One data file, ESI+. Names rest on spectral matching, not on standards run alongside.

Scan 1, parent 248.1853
Dominant, above 30% of base peak:
212.164 [C12H22NO2+ (2 H2O lost)], 230.175 [C12H24NO3+ (H2O lost)], 248.185 [precursor]
Intermediate, 10-30%:
74.060 [C3H8NO+]
Minor, below 10%:
56.050 [C3H6N+], 62.060 [C2H8NO+], 67.055 [C5H7+], 72.045 [C3H6NO+], 81.070 [C6H9+], 84.081 [C5H10N+], 95.049 [C6H7O+], 98.060 [C5H8NO+], 107.085 [C8H11+], 109.101 [C8H13+], 153.091 [C9H13O2+ (C3H13NO2 lost)], 167.107 [C10H15O2+ (C2H11NO2 lost)], 181.050, 194.154 [C12H20NO+ (3 H2O lost)], 195.101, 195.138 [C12H19O2+ (2 H2O + NH3 lost)], 213.112, 231.178
Result: Likely formula C12H25NO4 ([M+H]+, ion C12H26NO4+). Confidence 0.91. Eluted at 97 s.

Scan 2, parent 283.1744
Dominant, above 30% of base peak:
89.060 [C4H9O2+], 133.086 [C6H13O3+]
Minor, below 10%:
73.029, 87.044 [C4H7O2+], 177.112 [C8H17O4+], 239.149 [C10H23O6+ (C2H4O lost)], 265.140
Result: Hexaethylene glycol, C12H26O7, [M+H]+, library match (level 2). SMILES OCCOCCOCCOCCOCCOCCO A positional isomer or stereoisomer could give the same spectrum. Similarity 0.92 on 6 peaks. Eluted at 86 s.

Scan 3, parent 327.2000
Dominant, above 30% of base peak:
89.060 [C4H9O2+], 133.086 [C6H13O3+]
Intermediate, 10-30%:
177.112 [C8H17O4+]
Minor, below 10%:
73.029 [C3H5O2+], 87.044 [C4H7O2+], 99.044, 210.113, 283.175 [C12H27O7+ (C2H4O lost)]
Result: Ion formula C14H31O8+; adduct and structure open. Class: Organooxygen compounds. Confidence 1.00. Eluted at 98 s.

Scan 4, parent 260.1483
Dominant, above 30% of base peak:
86.060 [C4H8NO+], 86.096 [C5H12N+], 132.102 [C6H14NO2+], 143.106 [C8H15O2+], 215.059, 242.139 [C12H20NO4+ (H2O lost)]
Intermediate, 10-30%:
84.045 [C4H6NO+], 84.960, 95.049 [C6H7O+], 97.065 [C6H9O+], 100.076 [C5H10NO+], 125.060 [C7H9O2+], 125.096 [C8H13O+], 130.050 [C5H8NO3+], 142.086 [C7H12NO2+], 190.953, 207.102 [C12H15O3+ (2 H2O + NH3 lost)], 207.137, 214.053, 214.143 [C11H20NO3+ (CH2O2 lost)], 224.129 [C12H18NO3+ (2 H2O lost)], 260.147 [precursor]
Result: Likely formula C12H21NO5 ([M+H]+, ion C12H22NO5+). Class: Carboxylic acids and derivatives. Confidence 0.95. Eluted at 69 s.

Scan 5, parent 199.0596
Dominant, above 30% of base peak:
95.049 [C6H7O+], 140.047 [C7H8O3+•]
Intermediate, 10-30%:
123.044 [C7H7O2+ (C2H4O3 lost)], 155.070 [C8H11O3+ (CO2 lost)], 181.086
Minor, below 10%:
74.097, 85.028, 93.070, 99.044, 107.085, 111.080, 121.065, 125.002, 128.951, 135.080, 139.075, 146.961, 153.091, 158.961, 163.075, 181.050 [C9H9O4+ (H2O lost)], 199.059 [precursor]
Result: [M+H]+ of C9H10O5. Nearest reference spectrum Syringic acid, COc1cc(C(=O)O)cc(OC)c1O; the fit is partial, so an isomer is as likely. (Benzenoids > Benzene and substituted derivatives). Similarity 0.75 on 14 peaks. Eluted at 86 s.

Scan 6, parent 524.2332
Dominant, above 30% of base peak:
185.081 [C9H13O4+]
Intermediate, 10-30%:
153.055 [C8H9O3+], 209.081 [C11H13O4+], 213.112 [C11H17O4+]
Minor, below 10%:
69.034, 85.028, 97.029 [C5H5O2+], 115.039 [C5H7O3+], 133.050, 163.076 [C10H11O2+], 167.070 [C9H11O3+], 186.084, 194.057, 197.081 [C10H13O4+], 227.091 [C11H15O5+], 251.091, 263.090 [C14H15O5+], 281.102 [C14H17O6+], 492.404
Result: Likely formula C22H34O13 ([M+NH4]+, ion C22H38NO13+). Confidence 0.99. Eluted at 94 s.

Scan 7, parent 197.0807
Dominant, above 30% of base peak:
73.028 [C3H5O2+], 125.060 [C7H9O2+ (C3H4O2 lost)], 151.039 [C8H7O3+ (C2H6O lost)], 179.070 [C10H11O3+ (H2O lost)]
Intermediate, 10-30%:
182.057 [C9H10O4+•], 197.082 [precursor]
Minor, below 10%:
109.065 [C7H9O+ (C3H4O3 lost)], 137.060 [C8H9O2+ (C2H4O2 lost)], 151.075 [C9H11O2+ (CH2O2 lost)], 152.042
Result: Ion formula C10H13O4+; adduct and structure open. Class: Organooxygen compounds. Confidence 1.00. Eluted at 97 s.

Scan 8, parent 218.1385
Dominant, above 30% of base peak:
183.101 [C10H15O3+ (H2O + NH3 lost)]
Intermediate, 10-30%:
99.044 [C5H7O2+], 155.106 [C9H15O2+ (CH5NO2 lost)], 165.091 [C10H13O2+ (2 H2O + NH3 lost)]
Minor, below 10%:
87.044 [C4H7O2+], 95.086 [C7H11+], 119.086 [C9H11+ (CH9NO4 lost)], 123.080 [C8H11O+ (C2H9NO3 lost)], 125.060 [C7H9O2+ (C3H11NO2 lost)], 127.075 [C7H11O2+ (C3H9NO2 lost)], 137.096 [C9H13O+ (CH7NO3 lost)], 141.091 [C8H13O2+ (C2H7NO2 lost)], 143.070 [C7H11O3+ (C3H9NO lost)], 144.081, 184.105
Result: Likely formula C10H16O4 ([M+NH4]+, ion C10H20NO4+). Confidence 0.98. Eluted at 90 s.
Chance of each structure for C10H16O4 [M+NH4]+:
- 6,9-dioxo-decanoic acid, CC(=O)CCC(=O)CCCCC(=O)O: 0.17
- something else: 0.83

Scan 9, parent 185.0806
Dominant, above 30% of base peak:
125.060 [C7H9O2+ (C2H4O2 lost)], 153.055 [C8H9O3+ (CH4O lost)], 185.081 [precursor]
Intermediate, 10-30%:
154.062 [C8H10O3+•]
Minor, below 10%:
84.960, 110.036, 139.039 [C7H7O3+ (C2H6O lost)], 170.057
Result: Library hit: 3,4,5-Trimethoxyphenol; C9H12O4; [M+H]+; COc1cc(O)cc(OC)c1OC. Class: Benzenoids / Phenols. Eluted at 90 s.

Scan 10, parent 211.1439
Dominant, above 30% of base peak:
105.033 [C7H5O+], 149.060, 193.134 [C11H17N2O+ (H2O lost)], 211.144 [precursor]
Intermediate, 10-30%:
150.091 [C9H12NO+ (C2H7NO lost)], 165.054, 165.139 [C10H17N2+ (CH2O2 lost)]
Minor, below 10%:
87.044 [C4H7O2+], 95.049 [C6H7O+], 99.044 [C5H7O2+], 109.065 [C7H9O+], 119.086 [C9H11+ (C2H8N2O2 lost)], 123.044 [C7H7O2+ (C4H12N2 lost)], 123.080 [C8H11O+ (C3H8N2O lost)], 147.081 [C10H11O+ (CH8N2O lost)], 151.039, 151.075 [C9H11O2+ (C2H8N2 lost)], 168.102 [C9H14NO2+ (C2H5N lost)], 176.070, 193.085, 194.081, 194.136
Result: Likely formula C11H18N2O2 ([M+H]+, ion C11H19N2O2+). Confidence 0.88. Eluted at 89 s.
Chance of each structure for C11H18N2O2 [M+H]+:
- 8-(1H-imidazol-5-yl)octanoic acid, O=C(O)CCCCCCCc1cnc[nH]1: 0.38
- something else: 0.62

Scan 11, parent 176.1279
Dominant, above 30% of base peak:
87.044 [C4H7O2+ (C4H11NO lost)], 97.065 [C6H9O+ (C2H9NO2 lost)], 141.091 [C8H13O2+ (H2O + NH3 lost)]
Intermediate, 10-30%:
123.080 [C8H11O+ (2 H2O + NH3 lost)], 125.003, 128.951, 146.961, 148.097
Minor, below 10%:
55.935, 59.050, 81.070 [C6H9+ (C2H9NO3 lost)], 88.047, 95.085 [C7H11+ (CH7NO3 lost)], 97.008, 99.080 [C6H11O+ (C2H7NO2 lost)], 106.992, 127.075 [C7H11O2+ (CH7NO lost)], 135.945, 142.094, 153.956, 158.003, 159.102 [C8H15O3+ (NH3 lost)]
Result: Likely formula C8H14O3 ([M+NH4]+, ion C8H18NO3+). Confidence 0.97. Eluted at 66 s.

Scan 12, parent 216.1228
Dominant, above 30% of base peak:
95.049 [C6H7O+], 99.044 [C5H7O2+], 135.080 [C9H11O+ (CH7NO3 lost)], 137.060 [C8H9O2+ (C2H9NO2 lost)], 139.075 [C8H11O2+ (C2H7NO2 lost)], 141.054 [C7H9O3+ (C3H9NO lost)], 181.086 [C10H13O3+ (H2O + NH3 lost)]
Intermediate, 10-30%:
93.070 [C7H9+], 97.065 [C6H9O+], 101.060 [C5H9O2+], 107.086 [C8H11+], 109.065 [C7H9O+], 111.080 [C7H11O+], 121.065 [C8H9O+ (C2H9NO3 lost)], 151.075 [C9H11O2+ (CH7NO2 lost)], 153.091 [C9H13O2+ (CH5NO2 lost)], 163.075 [C10H11O2+ (2 H2O + NH3 lost)], 183.030, 197.081, 198.112 [C10H16NO3+ (H2O lost)], 199.096 [C10H15O4+ (NH3 lost)], 216.123 [precursor]
Result: Likely formula C10H14O4 ([M+NH4]+, ion C10H18NO4+). Confidence 0.97. Eluted at 80 s.
Chance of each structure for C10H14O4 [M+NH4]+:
- 1-(2-methyl-5-oxooxolan-2-yl)pentane-1,4-dione, CC(=O)CCC(=O)C1(C)CCC(=O)O1: 0.23
- CC1C2OC3(C)CC(=O)C1CC3(O)O2: 0.03
- something else: 0.74

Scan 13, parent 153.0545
Dominant, above 30% of base peak:
95.049 [C6H7O+ (C2H2O2 lost)], 125.060 [C7H9O2+ (CO lost)], 153.055 [precursor]
Intermediate, 10-30%:
79.054 [C6H7+ (C2H2O3 lost)], 93.070, 107.086, 110.036 [C6H6O2+•], 111.044 [C6H7O2+ (C2H2O lost)], 135.081, 139.039 [C7H7O3+ (CH2 lost)]
Minor, below 10%:
56.965, 67.054 [C5H7+ (C3H2O3 lost)], 81.070 [C6H9+ (C2O3 lost)], 91.054 [C7H7+ (CH2O3 lost)], 95.013 [C5H3O2+ (C3H6O lost)], 97.065, 107.049, 109.065 [C7H9O+ (CO2 lost)], 111.080, 111.968, 125.096
Result: Ion formula C8H9O3+; adduct and structure open. Confidence 1.00. Eluted at 96 s.

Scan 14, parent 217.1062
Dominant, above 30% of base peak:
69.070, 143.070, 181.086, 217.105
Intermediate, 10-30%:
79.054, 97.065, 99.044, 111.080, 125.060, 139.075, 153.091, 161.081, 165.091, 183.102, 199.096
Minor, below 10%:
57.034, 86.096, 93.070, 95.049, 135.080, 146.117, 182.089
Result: Unknown. Eluted at 98 s.

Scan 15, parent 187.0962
Dominant, above 30% of base peak:
95.085 [C7H11+ (C2H4O4 lost)], 123.080 [C8H11O+ (CH2O2 + H2O lost)], 151.075 [C9H11O2+ (2 H2O lost)]
Intermediate, 10-30%:
79.054 [C6H7+], 81.070 [C6H9+], 85.028 [C4H5O2+], 105.070 [C8H9+ (CH6O4 lost)], 114.055, 127.039 [C6H7O3+ (C3H8O lost)], 141.091 [C8H13O2+ (CH2O2 lost)], 155.034, 163.940, 169.086 [C9H13O3+ (H2O lost)]
Minor, below 10%:
55.935, 88.021, 90.947, 105.935, 109.065 [C7H9O+ (C2H6O3 lost)], 126.055, 127.075 [C7H11O2+ (C2H4O2 lost)], 128.951, 187.097 [precursor]
Result: Likely formula C9H14O4 ([M+H]+, ion C9H15O4+). Confidence 0.92. Eluted at 83 s.

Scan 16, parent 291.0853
Dominant, above 30% of base peak:
123.044 [C7H7O2+], 139.039 [C7H7O3+]
Intermediate, 10-30%:
147.044 [C9H7O2+], 165.055 [C9H9O3+]
Minor, below 10%:
140.042, 161.060 [C10H9O2+], 207.065 [C11H11O4+ (C4H4O2 lost)], 291.085 [precursor]
Result: Putatively epicatechin (C15H14O6, [M+H]+): Oc1cc(O)c2c(c1)OC(c1ccc(O)c(O)c1)C(O)C2 Alternative with the same formula: 3`,4,4`,5,7-Pentahydroxyflavan (Oc1cc(O)c2c(c1)OC(c1ccc(O)c(O)c1)CC2O). Class: Phenylpropanoids and polyketides / Flavonoids. Eluted at 85 s.

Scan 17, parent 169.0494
Dominant, above 30% of base peak:
109.028 [C6H5O2+ (C2H4O2 lost)], 141.054 [C7H9O3+ (CO lost)], 169.049 [precursor]
Intermediate, 10-30%:
95.085, 109.065, 111.044 [C6H7O2+ (C2H2O2 lost)], 123.080, 126.031 [C6H6O3+•], 151.075
Minor, below 10%:
79.054 [C6H7+ (C2H2O4 lost)], 81.034 [C5H5O+ (C3H4O3 lost)], 81.070 [C6H9+ (C2O4 lost)], 105.070, 111.007 [C5H3O3+ (C3H6O lost)], 125.060, 127.039 [C6H7O3+ (C2H2O lost)], 142.058, 154.026
Result: Likely formula C8H8O4 ([M+H]+, ion C8H9O4+). Confidence 0.97. Eluted at 87 s.
Chance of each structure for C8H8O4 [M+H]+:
- 2,6-Dimethoxyquinone, COC1=CC(=O)C=C(OC)C1=O: 0.18
- 2,5-Dimethoxy-1,4-benzoquinone, COC1=CC(=O)C(OC)=CC1=O: 0.14
- 4,5-dimethoxycyclohexa-3,5-diene-1,2-dione, COC1=CC(=O)C(=O)C=C1OC: 0.05
- 3,5-dimethoxycyclohexa-3,5-diene-1,2-dione, COC1=CC(=O)C(=O)C(OC)=C1: 0.04
- something else: 0.59

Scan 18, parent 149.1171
Dominant, above 30% of base peak:
59.050 [C3H7O+ (C4H10O2 lost)], 73.065 [C4H9O+ (C3H8O2 lost)], 105.033
Minor, below 10%:
57.034, 87.044 [C4H7O2+ (C3H10O lost)], 99.003, 122.019
Result: Likely formula C7H16O3 ([M+H]+, ion C7H17O3+). Class: Organooxygen compounds. Confidence 0.96. Eluted at 92 s.

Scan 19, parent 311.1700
Dominant, above 30% of base peak:
73.029 [C3H5O2+], 89.060 [C4H9O2+], 133.086 [C6H13O3+]
Intermediate, 10-30%:
177.113 [C8H17O4+]
Minor, below 10%:
85.029 [C4H5O2+], 87.044 [C4H7O2+], 99.044 [C5H7O2+], 103.039 [C4H7O3+], 124.076, 139.040 [C7H7O3+], 143.107, 173.022, 197.081 [C10H13O4+], 239.149 [C10H23O6+ (C3H4O2 lost)], 283.174 [C12H27O7+ (CO lost)]
Result: Likely formula C13H26O8 ([M+H]+, ion C13H27O8+). Confidence 0.97. Eluted at 87 s.
Chance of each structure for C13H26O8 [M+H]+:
- O=COCCOCCOCCOCCOCCOCCO: 0.57
- O=C(O)CCOCCOCCOCCOCCOCCO: 0.03
- something else: 0.40

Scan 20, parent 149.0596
Dominant, above 30% of base peak:
73.065, 105.033 [C7H5O+ (C2H4O lost)], 149.060 [precursor]
Intermediate, 10-30%:
87.044, 122.019
Minor, below 10%:
56.965, 59.050, 86.060, 91.054, 93.070 [C7H9+ (C2O2 lost)], 95.049 [C6H7O+ (C3H2O lost)], 99.003, 104.070, 106.037, 107.049 [C7H7O+ (C2H2O lost)], 107.085, 121.065, 125.961, 130.966, 131.085, 132.004, 132.065
Result: Ion formula C9H9O2+; adduct and structure open. Confidence 0.98. Eluted at 96 s.
Chance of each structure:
- 2-Hydroxyethyl benzoate, O=C(OCCO)c1ccccc1 as [M+H-H2O]+: 0.07
- Vinyl benzoate, C=COC(=O)c1ccccc1 as [M+H]+: 0.05
- Cinnamic acid, O=C(O)C=Cc1ccccc1 as [M+H]+: 0.04
- something else: 0.84

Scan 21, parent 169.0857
Dominant, above 30% of base peak:
95.085 [C7H11+ (C2H2O3 lost)], 123.080 [C8H11O+ (CH2O2 lost)]
Intermediate, 10-30%:
79.054 [C6H7+ (C3H6O3 lost)], 81.070 [C6H9+ (C3H4O3 lost)], 99.044 [C5H7O2+ (C4H6O lost)], 105.070 [C8H9+ (CH2O2 + H2O lost)], 109.028 [C6H5O2+ (C3H8O lost)], 109.065 [C7H9O+ (C2H4O2 lost)], 111.044 [C6H7O2+ (C3H6O lost)], 125.060 [C7H9O2+ (C2H4O lost)], 141.055 [C7H9O3+ (C2H4 lost)], 141.091 [C8H13O2+ (CO lost)], 151.075 [C9H11O2+ (H2O lost)], 169.086 [precursor]
Minor, below 10%:
55.018 [C3H3O+], 67.054 [C5H7+], 95.049 [C6H7O+ (C3H6O2 lost)], 97.065 [C6H9O+ (C3H4O2 lost)], 124.084, 126.031, 127.039, 133.065 [C9H9O+ (2 H2O lost)]
Result: Ion formula C9H13O3+; adduct and structure open. Confidence 1.00. Eluted at 99 s.

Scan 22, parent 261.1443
Dominant, above 30% of base peak:
84.044 [C4H6NO+], 86.096 [C5H12N+], 132.102 [C6H14NO2+]
Intermediate, 10-30%:
130.050 [C5H8NO3+], 198.112 [C10H16NO3+ (CH5NO2 lost)], 244.118 [C11H18NO5+ (NH3 lost)]
Minor, below 10%:
84.959, 86.060 [C4H8NO+], 143.106, 215.058, 243.053
Result: gamma-Glutamylleucine, C11H20N2O5, [M+H]+, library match (level 2). SMILES CC(C)CC(NC(=O)CCC(N)C(=O)O)C(=O)O No standard was run, so an isomer is possible. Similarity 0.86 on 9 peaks. Eluted at 65 s.

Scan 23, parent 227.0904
Dominant, above 30% of base peak:
167.070 [C9H11O3+ (C2H4O2 lost)], 227.089 [precursor]
Intermediate, 10-30%:
71.049 [C4H7O+], 85.065 [C5H9O+], 93.070 [C7H9+], 99.044 [C5H7O2+], 107.085 [C8H11+], 109.065 [C7H9O+], 109.101 [C8H13+], 121.065 [C8H9O+], 123.080 [C8H11O+], 149.059 [C9H9O2+ (C2H6O3 lost)], 149.096 [C10H13O+ (CH2O4 lost)], 151.039 [C8H7O3+ (C3H8O2 lost)], 151.075 [C9H11O2+ (C2H4O3 lost)], 177.054 [C10H9O3+ (CH6O2 lost)], 183.031, 191.106, 197.012, 209.080 [C11H13O4+ (H2O lost)], 209.116, 210.112
Result: Likely formula C11H14O5 ([M+H]+, ion C11H15O5+). Confidence 0.91. Eluted at 81 s.

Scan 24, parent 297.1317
Dominant, above 30% of base peak:
95.085 [C7H11+], 205.122 [C13H17O2+ (C2H4O4 lost)], 207.101 [C12H15O3+ (C3H6O3 lost)], 233.117 [C14H17O3+ (CH2O2 + H2O lost)], 297.131 [precursor]
Intermediate, 10-30%:
69.034 [C4H5O+], 87.044 [C4H7O2+], 93.070 [C7H9+], 107.086 [C8H11+], 119.086 [C9H11+], 131.086 [C10H11+], 151.075 [C9H11O2+], 159.080 [C11H11O+], 159.117 [C12H15+], 169.101 [C13H13+], 177.127 [C12H17O+], 179.107 [C11H15O2+], 181.086 [C10H13O3+], 187.112 [C13H15O+], 215.107 [C14H15O2+ (CH6O4 lost)], 223.133 [C13H19O3+ (C2H2O3 lost)], 251.127 [C14H19O4+ (CH2O2 lost)]
Result: Best ion formula, uncertain: C15H21O6+. Confidence 0.90. Eluted at 94 s.

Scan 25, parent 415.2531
Dominant, above 30% of base peak:
89.060 [C4H9O2+], 133.086 [C6H13O3+]
Intermediate, 10-30%:
73.029, 177.112 [C8H17O4+]
Minor, below 10%:
87.044 [C4H7O2+], 241.002
Result: Formula C18H38O10, ion [M+H]+. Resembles Nonaethylene glycol (OCCOCCOCCOCCOCCOCCOCCOCCOCCO) but not peak for peak; possibly an isomer. Eluted at 70 s.

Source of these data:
Source given for the study: environmental samples
MS platform: Q Exactive
Preparation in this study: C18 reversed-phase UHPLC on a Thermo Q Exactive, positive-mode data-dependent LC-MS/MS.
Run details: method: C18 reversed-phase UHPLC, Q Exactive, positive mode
Title: EMP 500 Metabolomics
Accession: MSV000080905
